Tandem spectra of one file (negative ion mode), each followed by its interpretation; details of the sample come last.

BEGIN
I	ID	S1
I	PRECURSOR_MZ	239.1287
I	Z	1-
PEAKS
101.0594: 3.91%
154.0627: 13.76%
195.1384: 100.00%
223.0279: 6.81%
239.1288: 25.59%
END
Likely formula C13H20O4 ([M-H]-, ion C13H19O4-). Estimated probability 0.96. Eluted at 2.4 min. CE 21.5.
Peaks: 154.0627 = C8H10O3-•; 195.1384 = C12H19O2-; 239.1288 = C13H19O4- precursor
Structure candidates for C13H20O4 [M-H]-, most likely first: CC(C)CC(=O)C1=C(O)C(CC(C)C)OC1=O (7%); CC(C)(C)C(=O)C1(O)OC(=O)C=C1C(C)(C)C (in silico) (7%); something else (86%)

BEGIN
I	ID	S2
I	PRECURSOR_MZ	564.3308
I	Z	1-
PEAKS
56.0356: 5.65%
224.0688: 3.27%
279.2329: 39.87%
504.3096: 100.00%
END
Fragments are those of a lysophosphatidylcholine. Mass fits LPC 18:2, C26H50NO7P, as [M+HCOO]-. The chain is known only by its carbons and double bonds. Eluted at 2.4 min. CE 21.5.
Peaks: 279.2329 = C18H31O2-; 504.3096 = C25H47NO7P-

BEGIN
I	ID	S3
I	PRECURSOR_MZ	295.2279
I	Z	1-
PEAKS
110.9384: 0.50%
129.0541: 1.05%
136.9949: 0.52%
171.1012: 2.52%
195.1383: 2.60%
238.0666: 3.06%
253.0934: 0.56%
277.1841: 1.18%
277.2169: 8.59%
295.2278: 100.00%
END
Composition C18H31O3-; not identified further. Estimated probability 1.00. Eluted at 2.5 min. CE 21.5.
Peaks: 195.1383 = C12H19O2-; 277.2169 = C18H29O2-; 295.2278 = C18H31O3- precursor

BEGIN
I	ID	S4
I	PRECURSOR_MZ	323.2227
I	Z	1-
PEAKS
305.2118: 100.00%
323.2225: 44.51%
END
Composition C19H31O4-; not identified further. Estimated probability 0.99. Eluted at 2.5 min. CE 21.5.
Peaks: 305.2118 = C19H29O3-; 323.2225 = C19H31O4- precursor

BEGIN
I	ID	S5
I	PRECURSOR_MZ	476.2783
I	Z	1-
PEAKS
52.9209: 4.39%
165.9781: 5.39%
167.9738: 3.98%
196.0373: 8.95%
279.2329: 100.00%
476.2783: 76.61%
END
Lipid: LPE 18:2 (C23H44NO7P, [M-H]-). Eluted at 2.6 min. CE 21.5.
Peaks: 196.0373 = C5H11NO5P-; 279.2329 = C18H31O2-; 476.2783 = C23H43NO7P- precursor

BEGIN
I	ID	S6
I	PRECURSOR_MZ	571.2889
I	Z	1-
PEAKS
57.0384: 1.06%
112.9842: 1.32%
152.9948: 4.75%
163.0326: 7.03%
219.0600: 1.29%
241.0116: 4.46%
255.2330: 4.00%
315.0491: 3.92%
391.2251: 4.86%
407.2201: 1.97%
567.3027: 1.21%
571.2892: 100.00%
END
Fragments are those of a lysophosphatidylinositol. Mass fits LPI 16:0, C25H49O12P, as [M-H]-. Eluted at 2.6 min. CE 21.5.
Peaks: 241.0116 = C6H10O8P-; 255.2330 = C16H31O2-; 315.0491 = C9H16O10P-; 391.2251 = C19H36O6P-; 407.2201 = C19H36O7P-; 571.2892 = C25H48O12P- precursor

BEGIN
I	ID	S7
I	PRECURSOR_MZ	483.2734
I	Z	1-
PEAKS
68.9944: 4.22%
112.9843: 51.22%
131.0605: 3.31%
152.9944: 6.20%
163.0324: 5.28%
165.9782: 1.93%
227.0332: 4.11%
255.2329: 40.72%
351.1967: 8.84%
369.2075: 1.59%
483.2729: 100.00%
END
lysophosphatidylglycerol; LPG 16:0; C22H45O9P; [M-H]-. Eluted at 2.6 min. CE 21.5.
Peaks: 227.0332 = C6H12O7P-; 255.2329 = C16H31O2-; 483.2729 = C22H44O9P- precursor

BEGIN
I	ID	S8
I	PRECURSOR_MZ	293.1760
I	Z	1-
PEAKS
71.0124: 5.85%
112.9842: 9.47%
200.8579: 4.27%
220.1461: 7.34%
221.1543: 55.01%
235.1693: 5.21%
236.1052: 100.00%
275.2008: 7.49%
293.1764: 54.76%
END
Likely formula C17H26O4 ([M-H]-, ion C17H25O4-). Estimated probability 0.98. Eluted at 2.6 min. CE 21.5.
Peaks: 221.1543 = C14H21O2-; 235.1693 = C15H23O2-; 236.1052 = C13H16O4-•; 293.1764 = C17H25O4- precursor
Structure candidates for C17H26O4 [M-H]-, most likely first: CC(C)(C)C1=CC(O)(CCC(=O)O)C=C(C(C)(C)C)C1=O (36%); CCOC(=O)C1=CC(O)(C(C)(C)C)C(=O)C(C(C)(C)C)=C1 (4%); (3,5-ditert-butyl-4-hydroxyphenyl) 3-hydroxypropanoate, CC(C)(C)c1cc(OC(=O)CCO)cc(C(C)(C)C)c1O (4%); something else (56%)

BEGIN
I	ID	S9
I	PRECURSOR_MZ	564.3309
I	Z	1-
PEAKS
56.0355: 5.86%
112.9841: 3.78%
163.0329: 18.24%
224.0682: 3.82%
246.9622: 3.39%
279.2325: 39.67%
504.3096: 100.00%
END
Lipid: LPC 18:2 (C26H50NO7P, [M+HCOO]-). Eluted at 2.6 min. CE 21.5.
Peaks: 279.2325 = C18H31O2-; 504.3096 = C25H47NO7P-

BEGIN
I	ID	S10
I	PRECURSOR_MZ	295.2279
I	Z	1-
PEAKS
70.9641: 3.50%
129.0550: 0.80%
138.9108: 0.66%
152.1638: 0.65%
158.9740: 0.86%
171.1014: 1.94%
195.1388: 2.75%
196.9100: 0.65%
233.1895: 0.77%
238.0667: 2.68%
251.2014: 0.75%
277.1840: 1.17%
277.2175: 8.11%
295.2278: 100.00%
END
Composition C18H31O3-; not identified further. Estimated probability 1.00. Eluted at 2.7 min. CE 21.5.
Peaks: 129.0550 = C6H9O3-; 195.1388 = C12H19O2-; 251.2014 = C16H27O2-; 277.2175 = C18H29O2-; 295.2278 = C18H31O3- precursor

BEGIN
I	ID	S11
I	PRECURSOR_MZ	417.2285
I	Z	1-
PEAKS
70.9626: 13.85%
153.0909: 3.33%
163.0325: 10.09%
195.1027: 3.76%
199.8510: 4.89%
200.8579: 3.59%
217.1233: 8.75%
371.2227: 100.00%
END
Composition C24H33O6-; not identified further. Estimated probability 0.96. Eluted at 2.7 min. CE 21.5.
Peaks: 217.1233 = C14H17O2-; 371.2227 = C23H31O4-

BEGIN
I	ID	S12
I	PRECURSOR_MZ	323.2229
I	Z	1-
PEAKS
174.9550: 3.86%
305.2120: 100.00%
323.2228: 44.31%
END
Composition C19H31O4-; not identified further. Estimated probability 0.99. Eluted at 2.7 min. CE 21.5.
Peaks: 305.2120 = C19H29O3-; 323.2228 = C19H31O4- precursor

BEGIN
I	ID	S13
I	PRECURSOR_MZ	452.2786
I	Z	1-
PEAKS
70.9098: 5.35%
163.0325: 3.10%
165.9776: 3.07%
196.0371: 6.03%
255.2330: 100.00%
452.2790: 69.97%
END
LPE 16:0, C21H44NO7P, [M-H]-; lysophosphatidylethanolamine by its class-specific fragments. The spectrum gives chain length, not branching or attachment site. Eluted at 2.8 min. CE 21.5.
Peaks: 196.0371 = C5H11NO5P-; 255.2330 = C16H31O2-; 452.2790 = C21H43NO7P- precursor

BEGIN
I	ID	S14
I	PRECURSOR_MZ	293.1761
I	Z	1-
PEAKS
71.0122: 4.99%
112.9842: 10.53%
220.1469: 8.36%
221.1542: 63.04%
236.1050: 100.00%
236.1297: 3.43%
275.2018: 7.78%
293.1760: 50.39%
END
Likely formula C17H26O4 ([M-H]-, ion C17H25O4-). Estimated probability 0.98. Eluted at 2.8 min. CE 21.5.
Peaks: 221.1542 = C14H21O2-; 236.1050 = C13H16O4-•; 293.1760 = C17H25O4- precursor
Structure candidates for C17H26O4 [M-H]-, most likely first: CC(C)(C)C1=CC(O)(CCC(=O)O)C=C(C(C)(C)C)C1=O (36%); CCOC(=O)C1=CC(O)(C(C)(C)C)C(=O)C(C(C)(C)C)=C1 (4%); (3,5-ditert-butyl-4-hydroxyphenyl) 3-hydroxypropanoate, CC(C)(C)c1cc(OC(=O)CCO)cc(C(C)(C)C)c1O (4%); something else (56%)

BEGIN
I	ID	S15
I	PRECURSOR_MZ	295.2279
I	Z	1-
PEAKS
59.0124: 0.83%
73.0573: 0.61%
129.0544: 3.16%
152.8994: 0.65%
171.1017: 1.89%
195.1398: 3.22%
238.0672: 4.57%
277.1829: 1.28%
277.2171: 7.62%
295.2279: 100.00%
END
Composition C18H31O3-; not identified further. Estimated probability 1.00. Eluted at 3.0 min. CE 21.5.
Peaks: 171.1017 = C9H15O3-; 195.1398 = C12H19O2-; 277.2171 = C18H29O2-; 295.2279 = C18H31O3- precursor

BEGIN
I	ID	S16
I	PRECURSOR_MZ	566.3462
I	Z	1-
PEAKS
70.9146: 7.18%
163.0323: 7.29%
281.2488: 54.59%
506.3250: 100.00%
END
LPC 18:1, C26H52NO7P, [M+HCOO]-; lysophosphatidylcholine by its class-specific fragments. Eluted at 3.1 min. CE 21.5.
Peaks: 281.2488 = C18H33O2-; 506.3250 = C25H49NO7P-

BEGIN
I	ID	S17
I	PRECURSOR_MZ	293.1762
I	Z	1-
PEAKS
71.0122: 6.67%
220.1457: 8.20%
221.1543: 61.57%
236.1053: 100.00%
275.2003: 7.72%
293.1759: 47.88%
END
Likely formula C17H26O4 ([M-H]-, ion C17H25O4-). Estimated probability 0.98. Eluted at 3.2 min. CE 21.5.
Peaks: 221.1543 = C14H21O2-; 236.1053 = C13H16O4-•; 293.1759 = C17H25O4- precursor
Structure candidates for C17H26O4 [M-H]-, most likely first: CC(C)(C)C1=CC(O)(CCC(=O)O)C=C(C(C)(C)C)C1=O (37%); CCOC(=O)C1=CC(O)(C(C)(C)C)C(=O)C(C(C)(C)C)=C1 (4%); (3,5-ditert-butyl-4-hydroxyphenyl) 3-hydroxypropanoate, CC(C)(C)c1cc(OC(=O)CCO)cc(C(C)(C)C)c1O (4%); something else (55%)

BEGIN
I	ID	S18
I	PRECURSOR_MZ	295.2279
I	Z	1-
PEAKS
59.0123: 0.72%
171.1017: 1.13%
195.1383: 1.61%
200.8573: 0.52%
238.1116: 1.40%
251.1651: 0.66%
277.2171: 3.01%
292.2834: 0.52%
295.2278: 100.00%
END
Composition C18H31O3-; not identified further. Estimated probability 1.00. Eluted at 3.2 min. CE 21.5.
Peaks: 171.1017 = C9H15O3-; 195.1383 = C12H19O2-; 251.1651 = C15H23O3-; 277.2171 = C18H29O2-; 295.2278 = C18H31O3- precursor

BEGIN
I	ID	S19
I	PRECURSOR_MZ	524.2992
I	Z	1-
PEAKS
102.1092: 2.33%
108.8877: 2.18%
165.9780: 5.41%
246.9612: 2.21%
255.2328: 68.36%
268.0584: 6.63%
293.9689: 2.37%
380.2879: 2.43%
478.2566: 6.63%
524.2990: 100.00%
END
Composition C24H47NO9P-; not identified further. Estimated probability 0.95. Eluted at 3.2 min. CE 21.5.
Peaks: 255.2328 = C16H31O2-; 268.0584 = C8H15NO7P-; 478.2566 = C22H41NO8P-; 524.2990 = C24H47NO9P- precursor

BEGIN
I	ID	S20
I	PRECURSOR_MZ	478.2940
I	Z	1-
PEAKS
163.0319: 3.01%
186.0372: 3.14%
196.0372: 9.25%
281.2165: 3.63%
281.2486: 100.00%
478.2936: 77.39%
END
lysophosphatidylethanolamine; LPE 18:1; C23H46NO7P; [M-H]-. Eluted at 3.3 min. CE 21.5.
Peaks: 196.0372 = C5H11NO5P-; 281.2486 = C18H33O2-; 478.2936 = C23H45NO7P- precursor

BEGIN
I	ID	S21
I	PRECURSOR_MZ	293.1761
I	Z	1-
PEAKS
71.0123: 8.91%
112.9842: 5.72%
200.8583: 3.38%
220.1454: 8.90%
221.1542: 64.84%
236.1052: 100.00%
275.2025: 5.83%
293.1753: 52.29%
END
Likely formula C17H26O4 ([M-H]-, ion C17H25O4-). Estimated probability 0.99. Eluted at 3.4 min. CE 21.5.
Peaks: 221.1542 = C14H21O2-; 236.1052 = C13H16O4-•; 293.1753 = C17H25O4- precursor
Structure candidates for C17H26O4 [M-H]-, most likely first: CC(C)(C)C1=CC(O)(CCC(=O)O)C=C(C(C)(C)C)C1=O (37%); CCOC(=O)C1=CC(O)(C(C)(C)C)C(=O)C(C(C)(C)C)=C1 (4%); (3,5-ditert-butyl-4-hydroxyphenyl) 3-hydroxypropanoate, CC(C)(C)c1cc(OC(=O)CCO)cc(C(C)(C)C)c1O (4%); something else (55%)

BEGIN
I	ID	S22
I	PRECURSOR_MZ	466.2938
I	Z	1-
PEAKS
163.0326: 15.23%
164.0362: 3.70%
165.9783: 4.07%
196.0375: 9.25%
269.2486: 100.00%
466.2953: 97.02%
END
Level 3: LPE 17:0 | C22H46NO7P | [M-H]-. Eluted at 3.5 min. CE 21.5.
Peaks: 196.0375 = C5H11NO5P-; 269.2486 = C17H33O2-; 466.2953 = C22H45NO7P- precursor

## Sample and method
Species: Solanum lycopersicum
Mass spectrometer: Thermo Q Exactive Plus Orbitrap
Run details: material: roots; method: C30 reversed phase, negative mode; extract: isopropanol/chloroform/methanol lipid extraction; treatment: control (no waterlogging); strain: Moneymaker; chromatography: Reversed phase; Thermo Accucore C30 (150 x 2.1mm,2.6um)
Study: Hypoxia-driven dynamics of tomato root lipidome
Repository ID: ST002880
